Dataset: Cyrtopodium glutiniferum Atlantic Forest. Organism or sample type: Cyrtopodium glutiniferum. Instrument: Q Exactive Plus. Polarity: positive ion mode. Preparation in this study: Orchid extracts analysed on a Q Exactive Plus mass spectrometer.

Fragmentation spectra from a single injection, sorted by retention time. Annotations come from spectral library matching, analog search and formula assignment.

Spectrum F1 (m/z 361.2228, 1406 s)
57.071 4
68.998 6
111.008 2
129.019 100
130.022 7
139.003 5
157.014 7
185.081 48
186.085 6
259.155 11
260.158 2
Main product ions: 185.081 C9H13O4+, 129.019 C5H5O4+. [M+H]+, C18H32O7, C(=O)(OCCCC)C(O)(CC(=O)OCCCC)CC(=O)OCCCC, Tributyl citrate [level 2]

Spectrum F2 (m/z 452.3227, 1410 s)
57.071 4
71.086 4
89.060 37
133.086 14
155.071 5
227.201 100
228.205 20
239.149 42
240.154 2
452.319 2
Assigned ions: 239.149 C10H23O6+, 227.201 C14H27O2+, 89.060 C4H9O2+. Ion formula probably C22H46NO8+. Confidence 0.51.

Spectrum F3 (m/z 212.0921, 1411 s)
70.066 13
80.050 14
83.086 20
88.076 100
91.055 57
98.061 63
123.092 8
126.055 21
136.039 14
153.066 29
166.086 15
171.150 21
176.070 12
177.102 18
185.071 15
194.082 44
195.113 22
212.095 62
Unknown.
